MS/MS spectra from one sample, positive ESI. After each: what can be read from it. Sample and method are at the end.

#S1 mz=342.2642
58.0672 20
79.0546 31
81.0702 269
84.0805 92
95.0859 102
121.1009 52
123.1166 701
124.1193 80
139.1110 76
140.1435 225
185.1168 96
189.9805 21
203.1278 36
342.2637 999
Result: The ion is C19H36NO4+. Likely class: Fatty Acyls. Eluted at 255 s.
Peak formulas, by exact mass: 342.2637 precursor | 203.1278 C10H19O4+ | 185.1168 C10H17O3+ | 140.1435 C9H18N+ | 139.1110 C9H15O+ | 123.1166 C9H15+ | 121.1009 C9H13+ | 95.0859 C7H11+ | 84.0805 C5H10N+ | 81.0702 C6H9+ | 79.0546 C6H7+

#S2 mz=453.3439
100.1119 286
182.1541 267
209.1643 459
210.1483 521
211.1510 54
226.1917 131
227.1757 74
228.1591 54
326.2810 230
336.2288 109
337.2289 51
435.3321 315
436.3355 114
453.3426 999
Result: The ion is C24H45N4O4+. Likely class: Lactams. Eluted at 217 s.
Peak formulas, by exact mass: 453.3426 precursor | 435.3321 C24H43N4O3+ (loss of H2O) | 228.1591 C12H22NO3+ | 227.1757 C12H23N2O2+ | 226.1917 C12H24N3O+ | 210.1483 C12H20NO2+ | 209.1643 C12H21N2O+ | 182.1541 C11H20NO+ | 100.1119 C6H14N+

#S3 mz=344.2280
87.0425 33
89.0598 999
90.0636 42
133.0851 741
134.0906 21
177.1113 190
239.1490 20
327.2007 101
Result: heptaethylene glycol, OCCOCCOCCOCCOCCOCCOCCO; C14H30O8, [M+NH4]+. No standard was run. Likely class: Organooxygen compounds. Eluted at 173 s.
Peak formulas, by exact mass: 327.2007 C14H31O8+ (loss of NH3) | 177.1113 C8H17O4+ (piece *CCOCCOCCOCCO) | 133.0851 C6H13O3+ (piece *CCOCCOCCO) | 89.0598 C4H9O2+ (piece *CCOCCO)
Possible structures for C14H30O8 [M+NH4]+ (probability): heptaethylene glycol, OCCOCCOCCOCCOCCOCCOCCO 96% | none of these 4%

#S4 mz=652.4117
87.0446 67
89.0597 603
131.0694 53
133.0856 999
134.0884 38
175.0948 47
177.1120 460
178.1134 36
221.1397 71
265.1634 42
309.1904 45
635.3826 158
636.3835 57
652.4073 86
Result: [M+NH4]+ of C28H58O15. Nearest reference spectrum HO-PEG14-OH, OCCOCCOCCOCCOCCOCCOCCOCCOCCOCCOCCOCCOCCOCCO; the fit is partial, so an isomer is as likely. Eluted at 218 s.
Peak formulas, by exact mass: 652.4073 precursor | 177.1120 C8H17O4+ | 133.0856 C6H13O3+ | 131.0694 C6H11O3+ | 89.0597 C4H9O2+ | 87.0446 C4H7O2+

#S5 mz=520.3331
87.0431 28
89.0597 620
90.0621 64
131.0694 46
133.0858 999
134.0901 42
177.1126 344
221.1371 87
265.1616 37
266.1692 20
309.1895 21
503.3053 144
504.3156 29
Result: C22H46O12, seen as [M+NH4]+. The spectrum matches undecaethylene glycol, OCCOCCOCCOCCOCCOCCOCCOCCOCCOCCOCCO (MSI level 2). Stereochemistry is not determined. Eluted at 204 s.
Peak formulas, by exact mass: 503.3053 C22H47O12+ (loss of NH3) | 221.1371 C10H21O5+ (piece *CCOCCOCCOCCOCCO) | 177.1126 C8H17O4+ (piece *CCOCCOCCOCCO) | 133.0858 C6H13O3+ (piece *CCOCCOCCO) | 131.0694 C6H11O3+ | 89.0597 C4H9O2+ (piece *CCOCCO) | 87.0431 C4H7O2+

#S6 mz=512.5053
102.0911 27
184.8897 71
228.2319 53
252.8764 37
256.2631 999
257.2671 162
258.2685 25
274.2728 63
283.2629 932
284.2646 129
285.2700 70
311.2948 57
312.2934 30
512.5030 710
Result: The ion is C32H66NO3+. Eluted at 547 s.
Peak formulas, by exact mass: 512.5030 precursor | 311.2948 C20H39O2+ | 283.2629 C18H35O2+ | 274.2728 C16H36NO2+ | 256.2631 C16H34NO+ | 228.2319 C14H30NO+

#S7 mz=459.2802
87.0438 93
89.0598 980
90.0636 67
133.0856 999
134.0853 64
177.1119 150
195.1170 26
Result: The ion is C20H43O11+. Eluted at 198 s.
Peak formulas, by exact mass: 177.1119 C8H17O4+ | 133.0856 C6H13O3+ | 89.0598 C4H9O2+ | 87.0438 C4H7O2+

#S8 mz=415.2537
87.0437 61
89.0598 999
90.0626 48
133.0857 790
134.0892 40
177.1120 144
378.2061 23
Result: C18H38O10, [M+H]+: Nonaethylene glycol or an isomer (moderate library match). OCCOCCOCCOCCOCCOCCOCCOCCOCCO. Eluted at 190 s.
Peak formulas, by exact mass: 177.1120 C8H17O4+ | 133.0857 C6H13O3+ | 89.0598 C4H9O2+ | 87.0437 C4H7O2+

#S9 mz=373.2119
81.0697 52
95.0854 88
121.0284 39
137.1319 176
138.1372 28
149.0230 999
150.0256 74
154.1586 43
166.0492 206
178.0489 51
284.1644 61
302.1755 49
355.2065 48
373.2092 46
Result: Likely formula C21H28N2O4 ([M+H]+, ion C21H29N2O4+). Likely class: Benzene and substituted derivatives. Eluted at 273 s.
Peak formulas, by exact mass: 373.2092 precursor | 302.1755 C18H24NO3+ (loss of C3H5NO) | 284.1644 C18H22NO2+ (loss of C3H7NO2) | 178.0489 C9H8NO3+ | 166.0492 C8H8NO3+ | 154.1586 C10H20N+ | 149.0230 C8H5O3+ | 137.1319 C10H17+ | 95.0854 C7H11+ | 81.0697 C6H9+

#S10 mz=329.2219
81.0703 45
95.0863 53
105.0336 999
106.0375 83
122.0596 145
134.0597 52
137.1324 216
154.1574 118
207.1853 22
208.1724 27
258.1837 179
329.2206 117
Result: Likely formula C20H28N2O2 ([M+H]+, ion C20H29N2O2+). Eluted at 296 s.
Peak formulas, by exact mass: 329.2206 precursor | 137.1324 C10H17+ | 134.0597 C8H8NO+ | 122.0596 C7H8NO+ | 105.0336 C7H5O+ | 95.0863 C7H11+ | 81.0703 C6H9+
Possible structures for C20H28N2O2 [M+H]+ (probability): C=CC(=O)NC1CC(C)(C)CC(C)(CNC(=O)c2ccccc2)C1 (in silico) 17% | none of these 83%

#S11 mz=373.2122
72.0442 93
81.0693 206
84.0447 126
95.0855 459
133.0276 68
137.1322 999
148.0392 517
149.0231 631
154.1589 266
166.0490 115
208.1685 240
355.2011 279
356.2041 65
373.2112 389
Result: Likely formula C21H28N2O4 ([M+H]+, ion C21H29N2O4+). Eluted at 276 s.
Peak formulas, by exact mass: 373.2112 precursor | 355.2011 C21H27N2O3+ (loss of H2O) | 208.1685 C13H22NO+ | 166.0490 C8H8NO3+ | 154.1589 C10H20N+ | 149.0231 C8H5O3+ | 148.0392 C8H6NO2+ | 137.1322 C10H17+ | 133.0276 C8H5O2+ | 95.0855 C7H11+ | 84.0447 C4H6NO+ | 81.0693 C6H9+ | 72.0442 C3H6NO+

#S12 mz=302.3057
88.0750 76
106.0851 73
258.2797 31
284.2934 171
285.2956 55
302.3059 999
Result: The ion is C18H40NO2+. Eluted at 355 s.
Peak formulas, by exact mass: 302.3059 precursor | 284.2934 C18H38NO+ (loss of H2O) | 258.2797 C16H36NO+ (loss of C2H4O)

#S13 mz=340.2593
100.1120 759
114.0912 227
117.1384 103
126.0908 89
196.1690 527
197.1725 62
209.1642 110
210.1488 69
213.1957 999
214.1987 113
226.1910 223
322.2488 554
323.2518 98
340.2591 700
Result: The ion is C18H34N3O3+. Eluted at 191 s.
Peak formulas, by exact mass: 340.2591 precursor | 322.2488 C18H32N3O2+ (loss of H2O) | 226.1910 C12H24N3O+ | 213.1957 C12H25N2O+ | 210.1488 C12H20NO2+ | 209.1642 C12H21N2O+ | 196.1690 C12H22NO+ | 126.0908 C7H12NO+ | 117.1384 C6H17N2+ | 114.0912 C6H12NO+ | 100.1120 C6H14N+

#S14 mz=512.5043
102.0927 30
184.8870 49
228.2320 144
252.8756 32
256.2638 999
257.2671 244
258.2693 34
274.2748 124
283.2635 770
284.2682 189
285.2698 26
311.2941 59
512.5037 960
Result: The ion is C32H66NO3+. Eluted at 545 s.
Peak formulas, by exact mass: 512.5037 precursor | 311.2941 C20H39O2+ | 283.2635 C18H35O2+ | 256.2638 C16H34NO+ | 228.2320 C14H30NO+

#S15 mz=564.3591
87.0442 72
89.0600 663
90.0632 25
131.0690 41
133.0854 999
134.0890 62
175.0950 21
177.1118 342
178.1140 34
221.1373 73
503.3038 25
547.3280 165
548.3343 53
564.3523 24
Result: C24H50O13, seen as [M+NH4]+. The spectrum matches dodecaethylene glycol, OCCOCCOCCOCCOCCOCCOCCOCCOCCOCCOCCOCCO (MSI level 2). A positional isomer or stereoisomer could give the same spectrum. Eluted at 209 s.
Peak formulas, by exact mass: 564.3523 precursor | 503.3038 C22H47O12+ (piece *OCCOCCOCCOCCOCCOCCOCCOCCOCCOCCOCCO) | 221.1373 C10H21O5+ (piece *CCOCCOCCOCCOCCO) | 177.1118 C8H17O4+ (piece *CCOCCOCCOCCO) | 133.0854 C6H13O3+ (piece *CCOCCOCCO) | 89.0600 C4H9O2+ (piece *CCOCCO) | 87.0442 C4H7O2+

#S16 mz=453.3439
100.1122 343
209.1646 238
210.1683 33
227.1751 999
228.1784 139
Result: The ion is C24H45N4O4+. Eluted at 130 s.
Peak formulas, by exact mass: 227.1751 C12H23N2O2+ | 209.1646 C12H21N2O+ | 100.1122 C6H14N+

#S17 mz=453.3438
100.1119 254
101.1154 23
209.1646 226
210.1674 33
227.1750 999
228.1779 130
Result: The ion is C24H45N4O4+. Eluted at 125 s.
Peak formulas, by exact mass: 227.1750 C12H23N2O2+ | 209.1646 C12H21N2O+ | 100.1119 C6H14N+

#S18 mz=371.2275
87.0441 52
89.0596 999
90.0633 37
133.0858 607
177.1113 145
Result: Octaethylene glycol, OCCOCCOCCOCCOCCOCCOCCOCCO; C16H34O9, [M+H]+. No standard was run. Eluted at 182 s.
Peak formulas, by exact mass: 177.1113 C8H17O4+ (piece *CCOCCOCCOCCO) | 133.0858 C6H13O3+ (piece *CCOCCOCCO) | 89.0596 C4H9O2+ (piece *CCOCCO) | 87.0441 C4H7O2+
Possible structures for C16H34O9 [M+H]+ (probability): Octaethylene glycol, OCCOCCOCCOCCOCCOCCOCCOCCO 92% | none of these 8%

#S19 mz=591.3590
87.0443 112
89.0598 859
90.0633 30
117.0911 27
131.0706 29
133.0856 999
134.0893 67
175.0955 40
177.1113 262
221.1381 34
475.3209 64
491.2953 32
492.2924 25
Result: [M+H]+ of HO-PEG13-OH (C26H54O14); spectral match. C(COCCOCCOCCOCCOCCOCCOCCOCCOCCO)OCCOCCOCCO. Eluted at 214 s.
Peak formulas, by exact mass: 221.1381 C10H21O5+ (piece *CCOCCOCCOCCOCCO) | 177.1113 C8H17O4+ (piece *CCOCCOCCOCCO) | 175.0955 C8H15O4+ | 133.0856 C6H13O3+ (piece *CCOCCOCCO) | 131.0706 C6H11O3+ | 117.0911 C6H13O2+ | 89.0598 C4H9O2+ (piece *CCOCCO) | 87.0443 C4H7O2+

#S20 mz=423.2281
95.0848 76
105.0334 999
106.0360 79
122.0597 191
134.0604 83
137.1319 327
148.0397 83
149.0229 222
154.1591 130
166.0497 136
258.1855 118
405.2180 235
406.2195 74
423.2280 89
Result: Likely formula C25H30N2O4 ([M+H]+, ion C25H31N2O4+). Likely class: Benzene and substituted derivatives. Eluted at 314 s.
Peak formulas, by exact mass: 423.2280 precursor | 405.2180 C25H29N2O3+ (loss of H2O) | 258.1855 C17H24NO+ | 166.0497 C8H8NO3+ | 154.1591 C10H20N+ | 149.0229 C8H5O3+ | 148.0397 C8H6NO2+ | 137.1319 C10H17+ | 134.0604 C8H8NO+ | 122.0597 C7H8NO+ | 105.0334 C7H5O+ | 95.0848 C7H11+

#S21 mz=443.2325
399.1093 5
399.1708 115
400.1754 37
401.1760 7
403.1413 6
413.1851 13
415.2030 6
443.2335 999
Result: The ion is C28H31N2O3+. Eluted at 343 s.
Peak formulas, by exact mass: 443.2335 precursor | 413.1851 C26H25N2O3+ (loss of C2H6) | 399.1708 C25H23N2O3+ (loss of C3H8)

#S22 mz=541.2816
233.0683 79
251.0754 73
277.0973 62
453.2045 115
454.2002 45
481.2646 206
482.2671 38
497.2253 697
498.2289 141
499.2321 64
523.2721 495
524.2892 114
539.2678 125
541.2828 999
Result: Unknown. Eluted at 195 s.

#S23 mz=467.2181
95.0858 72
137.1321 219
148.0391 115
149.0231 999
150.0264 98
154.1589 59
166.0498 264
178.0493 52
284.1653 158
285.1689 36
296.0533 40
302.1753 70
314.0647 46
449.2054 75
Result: Likely formula C26H30N2O6 ([M+H]+, ion C26H31N2O6+). Eluted at 293 s.
Peak formulas, by exact mass: 449.2054 C26H29N2O5+ (loss of H2O) | 314.0647 C16H12NO6+ | 302.1753 C18H24NO3+ | 178.0493 C9H8NO3+ | 166.0498 C8H8NO3+ | 154.1589 C10H20N+ | 149.0231 C8H5O3+ | 148.0391 C8H6NO2+ | 137.1321 C10H17+ | 95.0858 C7H11+

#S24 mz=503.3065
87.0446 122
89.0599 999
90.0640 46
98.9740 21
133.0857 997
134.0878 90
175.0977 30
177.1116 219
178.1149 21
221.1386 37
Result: Neutral formula C22H46O12 ([M+H]+); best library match undecaethylene glycol, SMILES OCCOCCOCCOCCOCCOCCOCCOCCOCCOCCOCCO. Eluted at 204 s.
Peak formulas, by exact mass: 221.1386 C10H21O5+ (piece *CCOCCOCCOCCOCCO) | 177.1116 C8H17O4+ (piece *CCOCCOCCOCCO) | 133.0857 C6H13O3+ (piece *CCOCCOCCO) | 89.0599 C4H9O2+ (piece *CCOCCO) | 87.0446 C4H7O2+

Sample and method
Source given for the study: Marine Sediment
Acquired on: impact
Material: marine reef sediment
Method: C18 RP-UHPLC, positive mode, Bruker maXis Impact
Extract: 50% methanol
Data set: SEED Sediment Samples Dec 2018
